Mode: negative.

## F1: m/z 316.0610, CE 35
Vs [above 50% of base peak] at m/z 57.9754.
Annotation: Best ion formula, uncertain: C11H14N3O6S-. Estimated probability 0.51. Retention time: 4.2 min.
Chance of each structure for C11H15N3O6S [M-H]-: 13% NC(=O)Cc1cn(C2OC(CO)C(O)C2O)c(=S)[nH]c1=O | 87% not listed

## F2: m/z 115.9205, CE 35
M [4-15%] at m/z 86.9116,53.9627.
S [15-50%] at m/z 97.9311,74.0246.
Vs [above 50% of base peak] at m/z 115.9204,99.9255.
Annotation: No annotation. Retention time: 4.3 min.

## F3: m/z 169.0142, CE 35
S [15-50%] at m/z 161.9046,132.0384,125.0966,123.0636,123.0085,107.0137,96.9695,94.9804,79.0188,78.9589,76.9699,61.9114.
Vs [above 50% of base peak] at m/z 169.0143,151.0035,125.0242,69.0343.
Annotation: Fragments: 125.0242 C6H5O3-, 79.0188 C5H3O-, 69.0343 C4H5O-. Ion formula C7H5O5-; adduct and structure open. Estimated probability 1.00. Retention time: 4.3 min.

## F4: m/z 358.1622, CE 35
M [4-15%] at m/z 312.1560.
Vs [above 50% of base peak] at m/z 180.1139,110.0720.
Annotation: Fragments: 312.1560 C14H22N3O5-, 180.1139 C9H14N3O-, 110.0720 C5H8N3-. Best ion formula, uncertain: C15H24N3O7-. Estimated probability 0.71. Retention time: 4.3 min.

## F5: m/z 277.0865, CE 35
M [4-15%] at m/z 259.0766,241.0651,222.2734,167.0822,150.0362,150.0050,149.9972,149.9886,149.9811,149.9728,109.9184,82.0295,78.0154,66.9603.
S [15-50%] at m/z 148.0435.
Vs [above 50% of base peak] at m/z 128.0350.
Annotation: Ion formula C10H17N2O5S-; adduct and structure open. Class: Carboxylic acids and derivatives. Estimated probability 1.00. Retention time: 4.4 min.

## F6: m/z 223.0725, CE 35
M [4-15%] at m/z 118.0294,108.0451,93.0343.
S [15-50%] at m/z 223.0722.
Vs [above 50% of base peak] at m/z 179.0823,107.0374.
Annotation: C10H11N2O4-; most likely C10H12N2O4 as [M-H]-. No structure assigned. Estimated probability 1.00. Retention time: 4.4 min.
Chance of each structure for C10H12N2O4 [M-H]-: 22% 5-[[(2R)-2-aminopropanoyl]amino]-2-hydroxybenzoic acid, CC(N)C(=O)Nc1ccc(O)c(C(=O)O)c1 | 4% 2-hydroxy-5-[[2-(methylamino)acetyl]amino]benzoic acid, CNCC(=O)Nc1ccc(O)c(C(=O)O)c1 | 3% 2-[(5-amino-2-hydroxybenzoyl)amino]propanoic acid, CC(NC(=O)c1cc(N)ccc1O)C(=O)O | 71% not listed

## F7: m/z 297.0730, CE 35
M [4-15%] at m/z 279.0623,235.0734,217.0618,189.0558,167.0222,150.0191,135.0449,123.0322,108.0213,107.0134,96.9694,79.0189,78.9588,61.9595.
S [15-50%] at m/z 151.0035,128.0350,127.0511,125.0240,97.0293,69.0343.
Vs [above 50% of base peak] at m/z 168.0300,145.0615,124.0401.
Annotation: Ion formula C12H13N2O7-; adduct and structure open. Class: Carboxylic acids and derivatives. Estimated probability 1.00. Retention time: 4.4 min.

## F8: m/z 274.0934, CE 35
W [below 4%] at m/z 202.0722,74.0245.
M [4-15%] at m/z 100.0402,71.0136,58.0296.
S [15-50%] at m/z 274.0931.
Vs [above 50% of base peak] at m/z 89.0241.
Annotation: C11H16NO7-; most likely C11H17NO7 as [M-H]-. No structure assigned. Estimated probability 0.96. Retention time: 4.4 min.
Chance of each structure for C11H17NO7 [M-H]-: 43% CC(O)=NC1C2OCC(O2)C(O)C1OC(C)C(=O)O | 6% CC(=O)NC1C2COC(O2)C(O)C1OC(C)C(=O)O | 51% not listed

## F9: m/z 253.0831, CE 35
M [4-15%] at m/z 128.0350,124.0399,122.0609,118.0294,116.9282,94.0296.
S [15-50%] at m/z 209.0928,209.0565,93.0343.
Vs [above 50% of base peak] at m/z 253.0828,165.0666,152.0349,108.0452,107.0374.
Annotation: C11H13N2O5-; most likely C11H14N2O5 as [M-H]-. No structure assigned. Estimated probability 0.99. Retention time: 4.5 min.
Chance of each structure for C11H14N2O5 [M-H]-: 22% CC(O)C(N)C(=O)Nc1ccc(O)c(C(=O)O)c1 (in silico) | 78% not listed

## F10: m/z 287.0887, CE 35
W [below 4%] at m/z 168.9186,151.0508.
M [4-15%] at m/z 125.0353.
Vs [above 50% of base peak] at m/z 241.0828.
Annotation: Ion formula C11H15N2O7-; adduct and structure open. Class: Pyrimidine nucleosides. Estimated probability 1.00. Retention time: 4.6 min.

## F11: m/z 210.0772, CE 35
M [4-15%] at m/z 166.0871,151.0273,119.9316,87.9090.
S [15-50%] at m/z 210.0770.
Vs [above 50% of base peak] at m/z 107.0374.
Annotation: Ion formula C10H12NO4-; adduct and structure open. Estimated probability 0.98. Retention time: 4.6 min.

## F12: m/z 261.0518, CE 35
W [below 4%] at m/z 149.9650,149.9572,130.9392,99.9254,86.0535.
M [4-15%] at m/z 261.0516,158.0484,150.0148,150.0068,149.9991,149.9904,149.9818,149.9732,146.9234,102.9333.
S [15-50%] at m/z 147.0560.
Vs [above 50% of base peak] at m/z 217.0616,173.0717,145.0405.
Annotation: Fragments: 217.0616 C11H9N2O3-, 173.0717 C10H9N2O-, 145.0405 C8H5N2O-. C12H9N2O5-; most likely C12H10N2O5 as [M-H]-. No structure assigned. Estimated probability 0.97. Retention time: 4.6 min.
Chance of each structure for C12H10N2O5 [M-H]-: 10% O=C(O)CC(C(=O)O)n1cnc2ccccc2c1=O (in silico) | 6% 7-Carboxynalidixic acid, CCn1cc(C(=O)O)c(=O)c2ccc(C(=O)O)nc21 | 3% O=C(O)C1CC1(C(=O)O)c1ccc2[nH]c(=O)[nH]c2c1 | 3% cinoxacin, CCn1nc(C(=O)O)c(=O)c2cc3c(cc21)OCO3 | 78% not listed

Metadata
Organism: Homo sapiens
MS platform: Thermo Fusion Tribrid Orbitrap
Material: colon biopsy
Treatment: after FMT-AID
Clinical group: ulcerative colitis
Run details: sample source: Biopsy; chromatography: Reversed phase; ACQUITY UPLC CSH C18 (100 x 1 mm, 1.7 um); factor: Post-FMT
Data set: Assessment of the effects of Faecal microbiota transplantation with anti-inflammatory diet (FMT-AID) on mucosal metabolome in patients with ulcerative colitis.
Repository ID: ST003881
